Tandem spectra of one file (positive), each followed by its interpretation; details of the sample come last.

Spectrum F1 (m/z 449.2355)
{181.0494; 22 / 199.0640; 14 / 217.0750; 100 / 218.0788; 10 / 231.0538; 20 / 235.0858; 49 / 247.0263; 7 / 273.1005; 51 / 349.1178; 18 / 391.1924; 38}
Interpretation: Unknown. RT 2.7 min.

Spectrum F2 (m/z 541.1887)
{169.0472; 3 C6H10NaO4+ / 185.0422; 8 C6H10NaO5+ / 234.0864; 23 C11H15NaO4+• / 235.0939; 9 C11H16NaO4+ / 267.0838; 4 C11H16NaO6+ / 329.0843; 15 C12H18NaO9+ / 397.1469; 6 C17H26NaO9+ / 479.1888; 12 C22H32NaO10+ (CH2O3 lost) / 481.1683; 7 C21H30NaO11+ (C2H4O2 lost) / 541.1893; 100 precursor}
Interpretation: Likely formula C23H34O13 ([M+Na]+, ion C23H34NaO13+). Estimated probability 0.99. RT 2.6 min.
Candidates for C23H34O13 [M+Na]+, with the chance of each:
COc1cc(CCCO)cc(OC)c1OC1OC(COC(=O)CC(C)(O)CC(=O)O)C(O)C(O)C1O (in silico) 21%
not listed 79%

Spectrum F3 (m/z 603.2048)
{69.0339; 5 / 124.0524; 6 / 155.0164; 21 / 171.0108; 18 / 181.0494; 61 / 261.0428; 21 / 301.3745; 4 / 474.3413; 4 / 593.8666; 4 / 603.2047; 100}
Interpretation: Unassigned. RT 2.7 min.

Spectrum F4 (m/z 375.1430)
{73.0287; 37 C3H5O2+ / 123.0439; 21 C7H7O2+ / 137.0597; 100 C8H9O2+ / 149.0599; 42 C9H9O2+ / 161.0597; 32 C10H9O2+ / 167.0707; 23 C9H11O3+ / 253.0856; 26 C16H13O3+ / 273.1124; 25 C16H17O4+ / 285.1117; 22 C17H17O4+ (C3H6O3 lost) / 375.1450; 30 precursor}
Interpretation: Composition C20H23O7+; not identified further. Estimated probability 0.99. RT 2.6 min.

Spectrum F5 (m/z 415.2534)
{87.0441; 5 C4H7O2+ / 89.0597; 100 C4H9O2+ / 90.0630; 2 / 123.1168; 5 / 133.0860; 48 C6H13O3+ / 159.0652; 4 / 177.1122; 9 C8H17O4+ / 202.1070; 2 / 216.1232; 15}
Interpretation: Formula C18H38O10, ion [M+H]+. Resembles Nonaethylene glycol (C(COCCOCCOCCOCCOCCO)OCCOCCOCCO) but not peak for peak; possibly an isomer. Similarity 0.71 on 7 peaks. RT 2.6 min.

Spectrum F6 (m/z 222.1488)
{99.0440; 10 C5H7O2+ / 123.0805; 9 C8H11O+ (C5H9NO lost) / 135.0803; 13 C9H11O+ (C4H9NO lost) / 161.0964; 9 C11H13O+ (C2H7NO lost) / 163.1119; 13 C11H15O+ (C2H5NO lost) / 177.0549; 9 / 177.0909; 10 C11H13O2+ (C2H7N lost) / 204.1384; 23 C13H18NO+ (H2O lost) / 205.1220; 8 C13H17O2+ (NH3 lost) / 222.1489; 100 precursor}
Interpretation: Composition C13H20NO2+; not identified further. Estimated probability 1.00. RT 2.5 min.

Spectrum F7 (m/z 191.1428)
{105.0699; 28 C8H9+ (C5H10O lost) / 107.0854; 28 C8H11+ (C5H8O lost) / 131.0855; 49 C10H11+ (C3H8O lost) / 133.1012; 100 C10H13+ (C3H6O lost) / 135.0804; 43 C9H11O+ (C4H8 lost) / 145.1012; 30 C11H13+ (C2H6O lost) / 149.0961; 19 C10H13O+ (C3H6 lost) / 149.1326; 22 C11H17+ (C2H2O lost) / 173.1325; 49 C13H17+ (H2O lost) / 191.1432; 69 precursor}
Interpretation: Composition C13H19O+; not identified further. Estimated probability 1.00. RT 2.7 min.

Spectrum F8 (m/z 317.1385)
{123.0442; 16 C7H7O2+ / 137.0598; 100 C8H9O2+ / 147.0441; 26 C9H7O2+ / 149.0599; 36 C9H9O2+ / 151.0756; 75 C9H11O2+ / 175.0756; 51 C11H11O2+ / 253.0858; 15 C16H13O3+ (C2H8O2 lost) / 271.0963; 34 C16H15O4+ (C2H6O lost) / 273.1118; 18 C16H17O4+ (C2H4O lost) / 299.1280; 16 C18H19O4+ (H2O lost)}
Interpretation: Composition C18H21O5+; not identified further. Estimated probability 1.00. RT 2.5 min.

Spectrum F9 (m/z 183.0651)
{67.0545; 3 C5H7+ / 95.0491; 81 C6H7O+ (C3H4O3 lost) / 96.0524; 3 / 105.0447; 2 / 123.0440; 100 C7H7O2+ (C2H4O2 lost) / 124.0473; 4 / 140.0468; 27 C7H8O3+• / 155.0703; 28 C8H11O3+ (CO lost) / 183.0654; 7 precursor}
Interpretation: Putatively Syringaldehyde (C9H10O4, [M+H]+): COc1cc(C=O)cc(OC)c1O. RT 2.6 min.

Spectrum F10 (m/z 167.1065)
{79.0544; 19 C6H7+ (C4H8O2 lost) / 81.0700; 18 C6H9+ (C4H6O2 lost) / 93.0699; 19 C7H9+ (C3H6O2 lost) / 107.0492; 16 C7H7O+ (C3H8O lost) / 107.0855; 100 C8H11+ (C2H4O2 lost) / 109.0648; 39 C7H9O+ (C3H6O lost) / 121.1012; 39 C9H13+ (CH2O2 lost) / 123.0440; 10 C7H7O2+ (C3H8 lost) / 149.0962; 90 C10H13O+ (H2O lost) / 167.1067; 67 precursor}
Interpretation: Composition C10H15O2+; not identified further. Estimated probability 1.00. RT 2.7 min.

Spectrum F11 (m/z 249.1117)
{129.0698; 8 C10H9+ / 131.0856; 14 C10H11+ / 159.0804; 25 C11H11O+ (C3H6O3 lost) / 161.0961; 9 C11H13O+ (C3H4O3 lost) / 171.0804; 6 C12H11O+ (C2H6O3 lost) / 187.0755; 18 C12H11O2+ (C2H6O2 lost) / 189.0913; 15 C12H13O2+ (C2H4O2 lost) / 204.0784; 10 C12H12O3+• / 231.1020; 10 C14H15O3+ (H2O lost) / 249.1118; 100 precursor}
Interpretation: Composition C14H17O4+; not identified further. Estimated probability 1.00. RT 2.7 min.

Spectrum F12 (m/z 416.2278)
{81.0701; 11 C6H9+ / 89.0598; 13 C4H9O2+ / 99.0441; 12 C5H7O2+ / 115.0390; 8 C5H7O3+ / 123.1169; 36 C9H15+ / 145.0496; 22 C6H9O4+ / 159.0654; 10 C7H11O4+ / 202.1075; 100 C9H16NO4+ / 216.1233; 39 C10H18NO4+ / 416.2288; 37 precursor}
Interpretation: Likely formula C20H33NO8 ([M+H]+, ion C20H34NO8+). Estimated probability 0.95. RT 2.6 min.

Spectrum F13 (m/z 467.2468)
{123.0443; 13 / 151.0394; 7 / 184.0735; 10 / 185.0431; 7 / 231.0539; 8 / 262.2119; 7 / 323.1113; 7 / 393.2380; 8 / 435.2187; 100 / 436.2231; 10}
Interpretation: Unassigned. RT 2.7 min.

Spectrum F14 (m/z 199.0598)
{74.0968; 5 / 95.0492; 25 C6H7O+ / 123.0441; 14 C7H7O2+ (C2H4O3 lost) / 136.9042; 7 / 140.0468; 100 C7H8O3+• / 141.0503; 4 / 152.0424; 3 / 155.0703; 19 C8H11O3+ (CO2 lost) / 167.0340; 3 C8H7O4+ (CH4O lost) / 181.0497; 6 C9H9O4+ (H2O lost)}
Interpretation: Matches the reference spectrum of Syringic acid. Formula C9H10O5, ion [M+H]+, structure COc1cc(C(=O)O)cc(OC)c1O. No standard was run, so an isomer is possible. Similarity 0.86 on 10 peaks. RT 2.6 min.

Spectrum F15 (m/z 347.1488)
{107.0492; 24 C7H7O+ / 121.0648; 19 C8H9O+ / 129.0699; 18 C10H9+ / 147.0441; 50 C9H7O2+ / 149.0598; 30 C9H9O2+ / 153.0547; 20 C8H9O3+ / 167.0704; 90 C9H11O3+ / 175.0755; 100 C11H11O2+ / 181.0860; 85 C10H13O3+ / 301.1066; 24 C17H17O5+ (C2H6O lost)}
Interpretation: Composition C19H23O6+; not identified further. Estimated probability 1.00. RT 2.5 min.

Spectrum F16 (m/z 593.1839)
{123.0439; 11 C7H7O2+ / 137.0236; 4 C7H5O3+ / 181.0490; 4 C9H9O4+ / 205.0472; 38 C9H10NaO4+ / 220.0338; 4 / 233.0423; 9 C10H10NaO5+ / 250.0808; 23 C11H15NaO5+• / 251.0887; 22 C11H16NaO5+ / 365.0848; 15 C15H18NaO9+ / 593.1835; 100 precursor}
Interpretation: Likely formula C26H34O14 ([M+Na]+, ion C26H34NaO14+). Estimated probability 0.95. RT 2.7 min.
Candidates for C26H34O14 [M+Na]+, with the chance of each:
COc1cc(C(=O)OCC2OC(Oc3c(OC)cc(CC(O)CO)cc3OC)C(O)C(O)C2O)cc(OC)c1O (in silico) 11%
not listed 89%

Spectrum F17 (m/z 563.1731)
{72.9944; 2 / 85.0285; 2 C4H5O2+ / 167.0706; 5 C9H11O3+ / 181.0499; 4 C9H9O4+ / 205.0473; 22 C9H10NaO4+ / 250.0818; 14 C11H15NaO5+• / 251.0884; 13 C11H16NaO5+ / 335.0729; 5 C14H16NaO8+ / 539.9614; 3 / 563.1730; 100 precursor}
Interpretation: Likely formula C25H32O13 ([M+Na]+, ion C25H32NaO13+). Estimated probability 0.95. RT 2.6 min.

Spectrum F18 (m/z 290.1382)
{82.0653; 7 C5H8N+ / 105.0336; 17 C7H5O+ benzoyl / 123.0441; 4 / 124.1122; 4 C8H14N+ / 139.0391; 6 / 150.0914; 5 C9H12NO+ / 168.1021; 100 C9H14NO2+ (piece *C1CC2CCC(C1C(=O)O)N2C) / 169.1057; 4 / 272.1273; 3 C16H18NO3+ (H2O lost) / 290.1386; 61 precursor}
Interpretation: Neutral formula C16H19NO4 ([M+H]+); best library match Benzoylecgonine, SMILES CN1C2CCC1C(C(=O)O)C(OC(=O)c1ccccc1)C2. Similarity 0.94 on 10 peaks. RT 2.5 min.

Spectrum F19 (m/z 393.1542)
{73.0287; 55 C3H5O2+ / 125.0598; 87 C7H9O2+ / 137.0598; 5 C8H9O2+ / 151.0391; 100 C8H7O3+ / 167.0712; 6 C9H11O3+ / 179.0702; 59 C10H11O3+ / 181.0498; 27 C9H9O4+ / 197.0809; 97 C10H13O4+ / 278.1611; 5 / 393.1523; 19 precursor}
Interpretation: Composition C20H25O8+; not identified further. Class: Organooxygen compounds. Estimated probability 1.00. RT 2.6 min.

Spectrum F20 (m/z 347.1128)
{121.0648; 28 C8H9O+ / 137.0598; 100 C8H9O2+ / 147.0442; 42 C9H7O2+ / 149.0599; 53 C9H9O2+ / 150.0681; 26 C9H10O2+• / 181.0857; 26 C10H13O3+ / 193.0496; 50 C10H9O4+ / 207.0652; 47 C11H11O4+ / 299.0916; 39 C17H15O5+ (CH4O2 lost) / 329.1013; 26 C18H17O6+ (H2O lost)}
Interpretation: Composition C18H19O7+; not identified further. Estimated probability 1.00. RT 2.6 min.

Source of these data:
Mass spectrometer: Q Exactive
Study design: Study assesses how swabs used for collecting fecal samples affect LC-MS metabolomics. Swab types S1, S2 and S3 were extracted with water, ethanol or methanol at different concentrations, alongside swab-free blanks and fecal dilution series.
Sample metadata: run type: blank; method: C18 RP-UHPLC Q Exactive positive
Data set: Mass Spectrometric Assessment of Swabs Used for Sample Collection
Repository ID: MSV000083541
